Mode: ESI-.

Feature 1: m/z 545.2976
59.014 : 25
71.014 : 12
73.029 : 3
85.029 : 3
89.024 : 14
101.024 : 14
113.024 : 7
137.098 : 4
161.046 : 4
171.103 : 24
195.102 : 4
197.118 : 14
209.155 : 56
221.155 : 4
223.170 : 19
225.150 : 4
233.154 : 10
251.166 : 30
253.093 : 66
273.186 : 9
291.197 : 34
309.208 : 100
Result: Peaks explained: 309.208 C18H29O4-, 253.093 C9H17O8-. Ion formula C27H45O11-; adduct and structure open. Confidence 0.96. CE 27.5.

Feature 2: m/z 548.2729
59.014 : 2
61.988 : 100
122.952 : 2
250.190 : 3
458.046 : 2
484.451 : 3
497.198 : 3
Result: Not annotated. CE 27.5.

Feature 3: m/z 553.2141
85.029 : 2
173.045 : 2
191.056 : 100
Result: Precursor ion composition C23H37O15-; no structure assigned. CE 27.5.

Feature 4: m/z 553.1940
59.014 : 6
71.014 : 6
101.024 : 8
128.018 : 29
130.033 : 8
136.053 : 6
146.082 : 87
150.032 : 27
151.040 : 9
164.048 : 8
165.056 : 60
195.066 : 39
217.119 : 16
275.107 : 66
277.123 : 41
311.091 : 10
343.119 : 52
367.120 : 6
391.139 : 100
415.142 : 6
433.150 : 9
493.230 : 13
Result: Main product ions: 391.139 C20H23O8-, 343.119 C19H19O6-, 277.123 C19H17O2-, 275.107 C19H15O2-, 195.066 C10H11O4-, 165.056 C9H9O3-. Ion C26H33O13-, likely [M-H]- of C26H34O13; structure open. Likely class: Lignan glycosides. Confidence 0.99. CE 27.5.

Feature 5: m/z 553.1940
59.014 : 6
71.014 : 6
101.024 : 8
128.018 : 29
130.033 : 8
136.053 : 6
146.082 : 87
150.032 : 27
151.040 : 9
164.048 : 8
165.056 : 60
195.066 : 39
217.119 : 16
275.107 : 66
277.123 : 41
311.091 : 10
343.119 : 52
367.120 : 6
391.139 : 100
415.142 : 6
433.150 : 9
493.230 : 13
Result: Fragment formulas: 391.139 C20H23O8-, 275.107 C19H15O2-. Ion C26H33O13-, likely [M-H]- of C26H34O13; structure open. Likely class: Lignan glycosides. Confidence 0.99. CE 27.5.

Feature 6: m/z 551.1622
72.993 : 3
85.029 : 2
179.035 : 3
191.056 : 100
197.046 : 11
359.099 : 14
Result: Peaks explained: 359.099 C15H19O10-, 197.046 C9H9O5-, 191.056 C7H11O6-. Ion formula C22H31O16-; adduct and structure open. Confidence 0.91. CE 27.5.

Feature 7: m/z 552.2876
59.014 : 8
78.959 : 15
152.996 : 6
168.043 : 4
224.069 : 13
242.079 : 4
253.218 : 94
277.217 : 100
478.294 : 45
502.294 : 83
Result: Not annotated. CE 27.5.

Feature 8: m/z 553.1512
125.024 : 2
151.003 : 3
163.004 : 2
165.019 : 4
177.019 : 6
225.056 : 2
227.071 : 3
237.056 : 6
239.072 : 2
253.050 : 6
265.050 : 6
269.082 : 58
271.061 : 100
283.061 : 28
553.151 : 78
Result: Assigned ions: 283.061 C16H11O5-, 271.061 C15H11O5-, 269.082 C16H13O4-, 253.050 C15H9O4-, 237.056 C15H9O3-, 177.019 C9H5O4-. Ion formula probably C32H25O9-. Confidence 0.88. CE 27.5.

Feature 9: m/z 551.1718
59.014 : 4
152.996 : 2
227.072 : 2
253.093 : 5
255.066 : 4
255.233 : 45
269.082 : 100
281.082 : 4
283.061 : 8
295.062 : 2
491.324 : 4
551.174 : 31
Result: Fragment formulas: 283.061 C16H11O5-, 269.082 C16H13O4-, 255.066 C15H11O4-. Ion C33H27O8-, likely [M-H]- of C33H28O8; structure open. Confidence 0.93. CE 27.5.
Possible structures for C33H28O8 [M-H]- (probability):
Cc1c(O)c(Cc2c(O)c(C)c3c(c2O)C(=O)CC(c2ccccc2)O3)c(O)c2c1OC(c1ccccc1)CC2=O 0.12
Cc1c(O)c(Cc2c(O)c(C)c(O)c3c2OC(c2ccccc2)CC3=O)c2c(c1O)C(=O)CC(c1ccccc1)O2 0.10
COc1cc(O)c(Cc2c(O)cc(OC)c(C(=O)C=Cc3ccccc3)c2O)c(O)c1C(=O)C=Cc1ccccc1 0.04
something else 0.74

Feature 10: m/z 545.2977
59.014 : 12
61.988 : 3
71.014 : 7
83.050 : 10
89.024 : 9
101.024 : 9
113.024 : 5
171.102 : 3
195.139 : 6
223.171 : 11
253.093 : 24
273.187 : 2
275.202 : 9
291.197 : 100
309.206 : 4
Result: Peaks explained: 291.197 C18H27O3-, 253.093 C9H17O8-, 59.014 C2H3O2-. Ion formula C27H45O11-; adduct and structure open. Confidence 0.96. CE 27.5.

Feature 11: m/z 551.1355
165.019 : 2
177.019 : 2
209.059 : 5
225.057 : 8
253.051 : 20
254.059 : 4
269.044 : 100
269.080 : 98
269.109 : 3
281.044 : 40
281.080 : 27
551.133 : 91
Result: No annotation. CE 27.5.

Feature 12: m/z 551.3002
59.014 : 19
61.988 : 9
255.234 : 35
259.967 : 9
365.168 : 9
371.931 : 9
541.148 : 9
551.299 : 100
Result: Unassigned. CE 27.5.

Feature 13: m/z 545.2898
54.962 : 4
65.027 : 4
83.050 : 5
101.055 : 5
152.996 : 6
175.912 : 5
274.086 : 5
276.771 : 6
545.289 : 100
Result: Unknown. CE 27.5.

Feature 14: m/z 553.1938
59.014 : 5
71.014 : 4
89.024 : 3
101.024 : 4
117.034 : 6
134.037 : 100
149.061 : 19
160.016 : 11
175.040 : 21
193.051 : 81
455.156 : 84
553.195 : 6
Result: Assigned ions: 455.156 C21H27O11-, 193.051 C10H9O4-. Ion C26H33O13-, likely [M-H]- of C26H34O13; structure open. Confidence 0.92. CE 27.5.

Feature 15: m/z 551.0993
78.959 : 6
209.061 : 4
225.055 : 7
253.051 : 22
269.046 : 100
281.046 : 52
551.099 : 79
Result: Peaks explained: 281.046 C16H9O5-, 269.046 C15H9O5-, 253.051 C15H9O4-. Ion formula C31H19O10-; adduct and structure open. Confidence 0.99. CE 27.5.

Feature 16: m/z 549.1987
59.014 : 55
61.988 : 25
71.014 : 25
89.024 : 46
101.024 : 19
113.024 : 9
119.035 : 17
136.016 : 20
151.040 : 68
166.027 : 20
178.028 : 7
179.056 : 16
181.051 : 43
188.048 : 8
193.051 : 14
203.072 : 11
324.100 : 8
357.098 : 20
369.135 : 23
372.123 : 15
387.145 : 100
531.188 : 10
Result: Fragments: 387.145 C21H23O7-, 151.040 C8H7O3-. Ion formula C27H33O12-; adduct and structure open. Likely class: Lignan glycosides. Confidence 1.00. CE 27.5.

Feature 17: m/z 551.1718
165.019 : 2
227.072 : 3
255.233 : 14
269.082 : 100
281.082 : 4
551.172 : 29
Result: Ion C33H27O8-, likely [M-H]- of C33H28O8; structure open. Confidence 0.96. CE 27.5.
Possible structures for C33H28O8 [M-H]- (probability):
Cc1c(O)c(Cc2c(O)c(C)c3c(c2O)C(=O)CC(c2ccccc2)O3)c(O)c2c1OC(c1ccccc1)CC2=O 0.12
Cc1c(O)c(Cc2c(O)c(C)c(O)c3c2OC(c2ccccc2)CC3=O)c2c(c1O)C(=O)CC(c1ccccc1)O2 0.10
COc1cc(O)c(Cc2c(O)cc(OC)c(C(=O)C=Cc3ccccc3)c2O)c(O)c1C(=O)C=Cc1ccccc1 0.04
something else 0.74

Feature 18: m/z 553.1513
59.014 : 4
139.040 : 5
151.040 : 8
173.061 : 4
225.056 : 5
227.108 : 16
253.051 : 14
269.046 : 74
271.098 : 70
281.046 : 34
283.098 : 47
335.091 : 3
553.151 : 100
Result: Main product ions: 283.098 C17H15O4-, 271.098 C16H15O4-, 269.046 C15H9O5-. Ion formula C32H25O9-; adduct and structure open. Confidence 0.99. CE 27.5.

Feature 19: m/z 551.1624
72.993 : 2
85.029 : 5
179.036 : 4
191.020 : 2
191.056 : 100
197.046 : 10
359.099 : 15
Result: Main product ions: 359.099 C15H19O10-, 197.046 C9H9O5-, 191.056 C7H11O6-, 85.029 C4H5O2-. Ion formula C22H31O16-; adduct and structure open. Confidence 0.91. CE 27.5.

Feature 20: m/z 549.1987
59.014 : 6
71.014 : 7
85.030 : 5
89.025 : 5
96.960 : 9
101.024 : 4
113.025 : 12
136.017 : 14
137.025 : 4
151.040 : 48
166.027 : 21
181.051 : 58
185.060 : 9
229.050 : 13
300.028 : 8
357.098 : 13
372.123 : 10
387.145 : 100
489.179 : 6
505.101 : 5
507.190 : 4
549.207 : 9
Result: Ion C27H33O12-, likely [M-H]- of C27H34O12; structure open. Likely class: Lignan glycosides. Confidence 0.97. CE 27.5.
Possible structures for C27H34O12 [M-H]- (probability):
Eucommin A, COc1cc(C2OCC3C(c4cc(OC)c(OC5OC(CO)C(O)C(O)C5O)c(OC)c4)OCC23)ccc1O 0.16
Isoeucommin A, COc1cc(C2OCC3C(c4cc(OC)c(O)c(OC)c4)OCC23)ccc1OC1OC(CO)C(O)C(O)C1O 0.06
something else 0.78

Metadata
Source given for the study: Coptis chinensis
Acquired on: Q Exactive
Project: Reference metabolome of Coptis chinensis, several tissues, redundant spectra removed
